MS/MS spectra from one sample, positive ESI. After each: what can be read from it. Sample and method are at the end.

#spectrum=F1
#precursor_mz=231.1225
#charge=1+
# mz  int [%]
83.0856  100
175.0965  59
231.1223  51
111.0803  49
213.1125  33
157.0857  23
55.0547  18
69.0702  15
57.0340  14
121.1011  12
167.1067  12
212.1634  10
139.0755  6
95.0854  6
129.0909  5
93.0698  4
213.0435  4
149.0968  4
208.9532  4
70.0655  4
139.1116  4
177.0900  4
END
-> C11H19O5+; most likely C11H18O5 as [M+H]+. No structure assigned. RT = 158 s.
Ranked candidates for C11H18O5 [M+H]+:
  8-(oxiran-2-ylmethoxy)-8-oxooctanoic acid, O=C(O)CCCCCCC(=O)OCC1CO1: 0.28
  not listed: 0.72
Peaks:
  231.1223 C11H19O5+ precursor
  213.1125 C11H17O4+
  175.0965 C8H15O4+
  167.1067 C10H15O2+
  157.0857 C8H13O3+
  149.0968 C10H13O+
  139.0755 C8H11O2+
  129.0909 C7H13O2+
  121.1011 C9H13+
  111.0803 C7H11O+
  95.0854 C7H11+
  93.0698 C7H9+
  83.0856 C6H11+
  69.0702 C5H9+
  57.0340 C3H5O+
  55.0547 C4H7+

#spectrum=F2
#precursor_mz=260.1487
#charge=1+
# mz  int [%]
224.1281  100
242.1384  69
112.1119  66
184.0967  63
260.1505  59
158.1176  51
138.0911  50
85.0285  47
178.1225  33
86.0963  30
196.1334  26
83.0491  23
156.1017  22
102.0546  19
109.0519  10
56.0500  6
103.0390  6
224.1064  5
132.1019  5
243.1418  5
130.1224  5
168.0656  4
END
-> C12H22NO5+; most likely C12H21NO5 as [M+H]+. No structure assigned. Likely class: Carboxylic acids and derivatives. RT = 161 s.
Peaks:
  260.1505 C12H22NO5+ precursor
  242.1384 C12H20NO4+
  224.1281 C12H18NO3+
  196.1334 C11H18NO2+
  184.0967 C9H14NO3+
  178.1225 C11H16NO+
  158.1176 C8H16NO2+
  156.1017 C8H14NO2+
  138.0911 C8H12NO+
  132.1019 C6H14NO2+
  130.1224 C7H16NO+
  112.1119 C7H14N+
  109.0519 C6H7NO+•
  103.0390 C4H7O3+
  102.0546 C4H8NO2+
  86.0963 C5H12N+
  85.0285 C4H5O2+
  83.0491 C5H7O+
  56.0500 C3H6N+

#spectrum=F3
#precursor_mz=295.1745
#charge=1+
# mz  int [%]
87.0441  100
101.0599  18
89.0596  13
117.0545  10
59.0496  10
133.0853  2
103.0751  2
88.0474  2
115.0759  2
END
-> C13H27O7+; most likely C13H26O7 as [M+H]+. No structure assigned. RT = 163 s.
Peaks:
  117.0545 C5H9O3+
  101.0599 C5H9O2+
  89.0596 C4H9O2+
  87.0441 C4H7O2+
  59.0496 C3H7O+

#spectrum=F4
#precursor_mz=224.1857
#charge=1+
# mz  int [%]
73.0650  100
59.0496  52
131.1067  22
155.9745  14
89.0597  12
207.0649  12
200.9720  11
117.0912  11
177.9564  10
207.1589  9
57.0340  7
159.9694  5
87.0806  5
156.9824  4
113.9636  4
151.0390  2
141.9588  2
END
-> C10H26NO4+; most likely C10H22O4 as [M+NH4]+. No structure assigned. Likely class: Organooxygen compounds. RT = 165 s.
Ranked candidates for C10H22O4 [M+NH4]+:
  COCC(C)OCC(C)OCC(C)O: 0.10
  3-[3-(3-methoxypropoxy)propoxy]propan-1-ol, COCCCOCCCOCCCO: 0.09
  not listed: 0.81
Peaks:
  207.1589 C10H23O4+
  131.1067 C7H15O2+
  117.0912 C6H13O2+
  89.0597 C4H9O2+
  87.0806 C5H11O+
  73.0650 C4H9O+
  59.0496 C3H7O+
  57.0340 C3H5O+

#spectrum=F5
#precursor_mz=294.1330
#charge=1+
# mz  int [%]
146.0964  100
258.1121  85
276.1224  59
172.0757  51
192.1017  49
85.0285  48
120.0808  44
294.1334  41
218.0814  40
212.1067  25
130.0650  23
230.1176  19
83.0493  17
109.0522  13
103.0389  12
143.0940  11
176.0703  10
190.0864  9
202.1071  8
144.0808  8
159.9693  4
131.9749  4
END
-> C15H20NO5+; most likely C15H19NO5 as [M+H]+. No structure assigned. Likely class: Carboxylic acids and derivatives. RT = 170 s.
Peaks:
  294.1334 C15H20NO5+ precursor
  276.1224 C15H18NO4+
  258.1121 C15H16NO3+
  230.1176 C14H16NO2+
  218.0814 C12H12NO3+
  212.1067 C14H14NO+
  202.1071 C9H16NO4+
  192.1017 C11H14NO2+
  190.0864 C11H12NO2+
  176.0703 C10H10NO2+
  172.0757 C11H10NO+
  146.0964 C10H12N+
  144.0808 C10H10N+
  130.0650 C9H8N+
  120.0808 C8H10N+
  109.0522 C6H7NO+•
  103.0389 C4H7O3+
  85.0285 C4H5O2+
  83.0493 C5H7O+

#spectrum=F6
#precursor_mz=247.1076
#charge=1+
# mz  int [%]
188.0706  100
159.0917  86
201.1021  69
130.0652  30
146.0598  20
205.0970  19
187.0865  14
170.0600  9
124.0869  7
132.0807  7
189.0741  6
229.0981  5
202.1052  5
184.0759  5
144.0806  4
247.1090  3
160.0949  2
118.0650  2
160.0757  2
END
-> [M+H]+ of N-Acetyltryptophan (C13H14N2O3); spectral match. CC(=O)NC(Cc1c[nH]c2ccccc12)C(=O)O. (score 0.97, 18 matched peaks). RT = 174 s.
Peaks:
  247.1090 C13H15N2O3+ precursor
  205.0970 C11H13N2O2+
  201.1021 C12H13N2O+
  188.0706 C11H10NO2+
  187.0865 C11H11N2O+
  184.0759 C12H10NO+
  170.0600 C11H8NO+
  160.0757 C10H10NO+
  159.0917 C10H11N2+ tryptophan immonium
  146.0598 C9H8NO+
  144.0806 C10H10N+
  132.0807 C9H10N+
  130.0652 C9H8N+ indolylmethyl (quinolinium)
  118.0650 C8H8N+

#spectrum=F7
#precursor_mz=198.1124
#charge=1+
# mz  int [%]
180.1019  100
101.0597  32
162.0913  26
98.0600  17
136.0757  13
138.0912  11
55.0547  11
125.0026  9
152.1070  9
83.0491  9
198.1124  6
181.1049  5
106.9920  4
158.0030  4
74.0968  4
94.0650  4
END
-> C10H16NO3+; most likely C10H15NO3 as [M+H]+. No structure assigned. RT = 174 s.
Peaks:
  198.1124 C10H16NO3+ precursor
  180.1019 C10H14NO2+
  162.0913 C10H12NO+
  152.1070 C9H14NO+
  138.0912 C8H12NO+
  136.0757 C8H10NO+
  101.0597 C5H9O2+
  98.0600 C5H8NO+
  83.0491 C5H7O+
  74.0968 C4H12N+
  55.0547 C4H7+

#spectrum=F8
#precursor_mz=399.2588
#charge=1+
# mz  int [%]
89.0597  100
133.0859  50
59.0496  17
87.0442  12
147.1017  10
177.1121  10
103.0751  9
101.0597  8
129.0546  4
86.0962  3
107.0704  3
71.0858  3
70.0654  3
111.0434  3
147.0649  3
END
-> C18H39O9+; most likely C18H38O9 as [M+H]+. No structure assigned. Likely class: Organooxygen compounds. RT = 175 s.
Peaks:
  177.1121 C8H17O4+
  147.1017 C7H15O3+
  133.0859 C6H13O3+
  103.0751 C5H11O2+
  101.0597 C5H9O2+
  89.0597 C4H9O2+
  87.0442 C4H7O2+
  59.0496 C3H7O+

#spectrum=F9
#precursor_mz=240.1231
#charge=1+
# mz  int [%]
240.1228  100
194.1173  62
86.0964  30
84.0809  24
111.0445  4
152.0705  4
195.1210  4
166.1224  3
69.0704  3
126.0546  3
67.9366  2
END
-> C12H18NO4+; most likely C12H17NO4 as [M+H]+. No structure assigned. Likely class: Carboxylic acids and derivatives. RT = 175 s.
Peaks:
  240.1228 C12H18NO4+ precursor
  194.1173 C11H16NO2+
  166.1224 C10H16NO+
  152.0705 C8H10NO2+
  126.0546 C6H8NO2+
  111.0445 C6H7O2+
  86.0964 C5H12N+
  84.0809 C5H10N+
  69.0704 C5H9+

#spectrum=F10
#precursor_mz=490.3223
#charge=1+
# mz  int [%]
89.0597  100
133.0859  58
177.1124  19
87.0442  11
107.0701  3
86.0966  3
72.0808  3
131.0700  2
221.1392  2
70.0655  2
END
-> C21H48NO11+; most likely C21H44O11 as [M+NH4]+. No structure assigned. RT = 177 s.
Ranked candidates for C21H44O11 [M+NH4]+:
  COCCOCCOCCOCCOCCOCCOCCOCCOCCOCCO: 0.30
  OCCOCCOCCOCCOCCCOCCOCCOCCOCCOCCO (in silico): 0.03
  CC(O)COCCOCCOCCOCCOCCOCCOCCOCCOCCO: 0.03
  not listed: 0.64
Peaks:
  177.1124 C8H17O4+
  133.0859 C6H13O3+
  89.0597 C4H9O2+
  87.0442 C4H7O2+

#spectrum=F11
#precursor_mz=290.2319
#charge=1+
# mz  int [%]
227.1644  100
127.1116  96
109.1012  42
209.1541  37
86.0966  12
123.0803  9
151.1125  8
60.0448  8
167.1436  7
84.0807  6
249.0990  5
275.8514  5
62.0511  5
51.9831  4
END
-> Best ion formula, uncertain: C15H32NO4+. RT = 177 s.
Peaks:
  227.1644 C13H23O3+
  209.1541 C13H21O2+
  151.1125 C10H15O+
  127.1116 C8H15O+
  123.0803 C8H11O+
  109.1012 C8H13+

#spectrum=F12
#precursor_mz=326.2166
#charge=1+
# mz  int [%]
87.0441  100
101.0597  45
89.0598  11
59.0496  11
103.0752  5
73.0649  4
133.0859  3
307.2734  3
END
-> C14H32NO7+; most likely C14H28O7 as [M+NH4]+. No structure assigned. RT = 183 s.
Ranked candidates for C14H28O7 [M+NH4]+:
  CCOCCOCCOCCOCCOCCOC(C)=O: 0.10
  not listed: 0.90
Peaks:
  103.0752 C5H11O2+
  101.0597 C5H9O2+
  89.0598 C4H9O2+
  87.0441 C4H7O2+
  73.0649 C4H9O+
  59.0496 C3H7O+

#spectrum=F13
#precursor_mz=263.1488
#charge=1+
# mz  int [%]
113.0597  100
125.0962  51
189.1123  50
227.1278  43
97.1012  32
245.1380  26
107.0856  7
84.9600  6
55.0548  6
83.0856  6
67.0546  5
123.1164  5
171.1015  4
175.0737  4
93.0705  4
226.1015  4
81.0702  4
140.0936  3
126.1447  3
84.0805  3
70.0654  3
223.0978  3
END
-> C12H23O6+; most likely C12H22O6 as [M+H]+. No structure assigned. RT = 185 s.
Peaks:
  245.1380 C12H21O5+
  227.1278 C12H19O4+
  189.1123 C9H17O4+
  125.0962 C8H13O+
  123.1164 C9H15+
  113.0597 C6H9O2+
  107.0856 C8H11+
  97.1012 C7H13+
  83.0856 C6H11+
  67.0546 C5H7+
  55.0548 C4H7+

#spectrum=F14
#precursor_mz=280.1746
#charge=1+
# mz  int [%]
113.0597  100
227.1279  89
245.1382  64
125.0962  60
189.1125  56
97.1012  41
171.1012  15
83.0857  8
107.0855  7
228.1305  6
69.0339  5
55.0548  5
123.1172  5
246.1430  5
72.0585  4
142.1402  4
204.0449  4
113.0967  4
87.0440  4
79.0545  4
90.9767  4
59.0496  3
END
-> C12H26NO6+; most likely C12H22O6 as [M+NH4]+. No structure assigned. RT = 185 s.
Peaks:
  245.1382 C12H21O5+
  227.1279 C12H19O4+
  189.1125 C9H17O4+
  171.1012 C9H15O3+
  125.0962 C8H13O+
  123.1172 C9H15+
  113.0597 C6H9O2+
  107.0855 C8H11+
  97.1012 C7H13+
  83.0857 C6H11+
  69.0339 C4H5O+
  55.0548 C4H7+

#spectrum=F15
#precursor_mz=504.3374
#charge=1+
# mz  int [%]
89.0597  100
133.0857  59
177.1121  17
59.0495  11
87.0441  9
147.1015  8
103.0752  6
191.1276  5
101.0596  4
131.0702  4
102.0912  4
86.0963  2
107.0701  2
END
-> C22H50NO11+; most likely C22H46O11 as [M+NH4]+. No structure assigned. Likely class: Organooxygen compounds. RT = 188 s.
Ranked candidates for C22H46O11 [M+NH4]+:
  CC(O)COC(C)COCCOCCOCCOCCOCCOCCOCCOCCO (in silico): 0.08
  COCCOCCOCCOCCOCCOCCOCCOCCOCCOCCOC: 0.08
  COCCOCCOCCOCCOCCOCCOCCOCCOCCOCCCO: 0.03
  not listed: 0.81
Peaks:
  191.1276 C9H19O4+
  177.1121 C8H17O4+
  147.1015 C7H15O3+
  133.0857 C6H13O3+
  103.0752 C5H11O2+
  101.0596 C5H9O2+
  89.0597 C4H9O2+
  87.0441 C4H7O2+
  59.0495 C3H7O+

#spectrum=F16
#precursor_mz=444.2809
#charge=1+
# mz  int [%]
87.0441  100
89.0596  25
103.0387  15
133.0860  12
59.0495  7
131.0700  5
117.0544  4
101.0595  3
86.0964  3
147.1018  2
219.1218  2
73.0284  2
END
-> C19H42NO10+; most likely C19H38O10 as [M+NH4]+. No structure assigned. RT = 191 s.
Ranked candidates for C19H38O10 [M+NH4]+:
  CCOC(=O)CCOCCOCCOCCOCCOCCOCCOCCO: 0.08
  COCCOCCOCCOCCOCCOCCOCCOCCOC(C)=O: 0.03
  CCOC(=O)COCCOCCOCCOCCOCCOCCOCCOC: 0.03
  OCCOCCOCCOCCOCCOCCOCCOCCOCC1CO1: 0.03
  not listed: 0.83
Peaks:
  133.0860 C6H13O3+
  131.0700 C6H11O3+
  103.0387 C4H7O3+
  89.0596 C4H9O2+
  87.0441 C4H7O2+
  59.0495 C3H7O+

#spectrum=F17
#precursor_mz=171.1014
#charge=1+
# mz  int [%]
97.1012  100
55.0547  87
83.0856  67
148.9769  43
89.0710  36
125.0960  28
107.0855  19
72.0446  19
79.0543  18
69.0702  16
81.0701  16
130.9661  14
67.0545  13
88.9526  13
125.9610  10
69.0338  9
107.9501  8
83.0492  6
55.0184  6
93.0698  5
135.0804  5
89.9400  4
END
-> Ion formula C9H15O3+; adduct and structure open. RT = 193 s.
Peaks:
  135.0804 C9H11O+
  125.0960 C8H13O+
  107.0855 C8H11+
  97.1012 C7H13+
  93.0698 C7H9+
  83.0856 C6H11+
  83.0492 C5H7O+
  81.0701 C6H9+
  79.0543 C6H7+
  69.0702 C5H9+
  69.0338 C4H5O+
  67.0545 C5H7+
  55.0547 C4H7+
  55.0184 C3H3O+

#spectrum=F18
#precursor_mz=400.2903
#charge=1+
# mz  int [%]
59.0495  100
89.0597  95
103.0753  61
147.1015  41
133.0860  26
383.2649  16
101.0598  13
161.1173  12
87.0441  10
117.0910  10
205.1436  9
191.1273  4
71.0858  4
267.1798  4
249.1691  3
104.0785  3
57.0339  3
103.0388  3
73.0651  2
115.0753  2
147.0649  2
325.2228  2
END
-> C18H42NO8+; most likely C18H38O8 as [M+NH4]+. No structure assigned. Likely class: Organooxygen compounds. RT = 196 s.
Peaks:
  383.2649 C18H39O8+
  205.1436 C10H21O4+
  191.1273 C9H19O4+
  161.1173 C8H17O3+
  147.1015 C7H15O3+
  133.0860 C6H13O3+
  117.0910 C6H13O2+
  103.0753 C5H11O2+
  101.0598 C5H9O2+
  89.0597 C4H9O2+
  87.0441 C4H7O2+
  59.0495 C3H7O+

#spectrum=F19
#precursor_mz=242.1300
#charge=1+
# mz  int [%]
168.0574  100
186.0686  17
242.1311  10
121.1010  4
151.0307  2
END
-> C13H20ClNO, seen as [M+H]+; assigned to threo-Dihydrobupropion, CC(NC(C)(C)C)C(O)c1cccc(Cl)c1. Likely class: Benzene and substituted derivatives. RT = 197 s.
Ranked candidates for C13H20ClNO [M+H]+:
  threo-Dihydrobupropion, CC(NC(C)(C)C)C(O)c1cccc(Cl)c1: 0.92
  not listed: 0.08
Peaks:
  242.1311 C13H21ClNO+ precursor
  186.0686 C9H13ClNO+
  168.0574 C9H11ClN+

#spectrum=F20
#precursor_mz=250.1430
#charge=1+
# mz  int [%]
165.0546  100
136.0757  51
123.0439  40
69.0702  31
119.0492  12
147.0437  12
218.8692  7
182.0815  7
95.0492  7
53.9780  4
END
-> Ion formula C14H20NO3+; adduct and structure open. Likely class: Carboxylic acids and derivatives. RT = 198 s.
Peaks:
  182.0815 C9H12NO3+
  165.0546 C9H9O3+
  147.0437 C9H7O2+
  136.0757 C8H10NO+
  123.0439 C7H7O2+
  119.0492 C8H7O+
  95.0492 C6H7O+
  69.0702 C5H9+

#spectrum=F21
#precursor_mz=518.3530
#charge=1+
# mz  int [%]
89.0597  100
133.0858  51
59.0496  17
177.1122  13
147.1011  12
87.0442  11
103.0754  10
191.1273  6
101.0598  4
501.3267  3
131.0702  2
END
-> C23H52NO11+; most likely C23H48O11 as [M+NH4]+. No structure assigned. Likely class: Organooxygen compounds. RT = 200 s.
Peaks:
  191.1273 C9H19O4+
  177.1122 C8H17O4+
  147.1011 C7H15O3+
  133.0858 C6H13O3+
  103.0754 C5H11O2+
  101.0598 C5H9O2+
  89.0597 C4H9O2+
  87.0442 C4H7O2+
  59.0496 C3H7O+

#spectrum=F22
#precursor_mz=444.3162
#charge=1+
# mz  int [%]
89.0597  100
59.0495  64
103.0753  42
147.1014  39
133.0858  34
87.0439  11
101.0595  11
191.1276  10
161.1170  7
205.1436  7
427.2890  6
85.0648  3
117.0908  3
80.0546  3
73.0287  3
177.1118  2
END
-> C20H46NO9+; most likely C20H42O9 as [M+NH4]+. No structure assigned. Likely class: Organooxygen compounds. RT = 203 s.
Peaks:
  427.2890 C20H43O9+
  205.1436 C10H21O4+
  191.1276 C9H19O4+
  161.1170 C8H17O3+
  147.1014 C7H15O3+
  133.0858 C6H13O3+
  103.0753 C5H11O2+
  101.0595 C5H9O2+
  89.0597 C4H9O2+
  87.0439 C4H7O2+
  59.0495 C3H7O+

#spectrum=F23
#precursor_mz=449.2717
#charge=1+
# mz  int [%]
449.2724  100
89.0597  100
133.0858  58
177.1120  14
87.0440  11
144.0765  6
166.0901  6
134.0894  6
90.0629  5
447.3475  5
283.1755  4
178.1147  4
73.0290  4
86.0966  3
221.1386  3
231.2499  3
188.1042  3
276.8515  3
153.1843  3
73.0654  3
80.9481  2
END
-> C20H42NaO9+; most likely C20H42O9 as [M+Na]+. No structure assigned. This ion alone may not settle the call. RT = 205 s.
Peaks:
  449.2724 C20H42NaO9+ precursor
  283.1755 C12H27O7+
  177.1120 C8H17O4+
  133.0858 C6H13O3+
  89.0597 C4H9O2+
  87.0440 C4H7O2+

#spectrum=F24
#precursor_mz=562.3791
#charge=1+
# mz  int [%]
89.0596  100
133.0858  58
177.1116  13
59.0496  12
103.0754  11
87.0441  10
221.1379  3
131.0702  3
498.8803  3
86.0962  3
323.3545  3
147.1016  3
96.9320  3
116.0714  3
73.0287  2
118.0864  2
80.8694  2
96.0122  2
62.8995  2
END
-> C25H56NO12+; most likely C25H52O12 as [M+NH4]+. No structure assigned. Likely class: Organooxygen compounds. RT = 207 s.
Ranked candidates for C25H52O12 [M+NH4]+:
  CC(C)OCCOCCOCCOCCOCCOCCOCCOCCOCCOCCOCCO: 0.06
  CCOCCOCCOCCOCCOCCOCCOCCOCCOCCOCCOCCOC: 0.05
  CC(COCCOCCOCCOCCOCCO)OCC(C)OCC(C)OCCOCCOCCO (in silico): 0.04
  not listed: 0.85
Peaks:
  177.1116 C8H17O4+
  133.0858 C6H13O3+
  103.0754 C5H11O2+
  89.0596 C4H9O2+
  87.0441 C4H7O2+
  59.0496 C3H7O+

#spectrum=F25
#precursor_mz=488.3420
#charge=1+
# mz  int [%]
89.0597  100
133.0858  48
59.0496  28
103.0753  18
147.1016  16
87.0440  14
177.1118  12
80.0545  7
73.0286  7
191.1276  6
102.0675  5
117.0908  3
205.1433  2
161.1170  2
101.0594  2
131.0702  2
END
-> C22H50NO10+; most likely C22H46O10 as [M+NH4]+. No structure assigned. Likely class: Organooxygen compounds. RT = 210 s.
Ranked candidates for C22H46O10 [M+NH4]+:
  CCCOCCOCCOCCOCCOCCOCCOCCOCCOCCOC: 0.28
  COCCOCCOCCOCCOCCOCCOCCOCCOCCOC(C)C: 0.11
  not listed: 0.61
Peaks:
  191.1276 C9H19O4+
  177.1118 C8H17O4+
  147.1016 C7H15O3+
  133.0858 C6H13O3+
  103.0753 C5H11O2+
  89.0597 C4H9O2+
  87.0440 C4H7O2+
  73.0286 C3H5O2+
  59.0496 C3H7O+

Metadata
Species: Homo sapiens
Acquired on: Q Exactive
Run details: extract: 80% methanol; time: 19:00 h; material: saliva
Project: SEED - Saliva Dataset
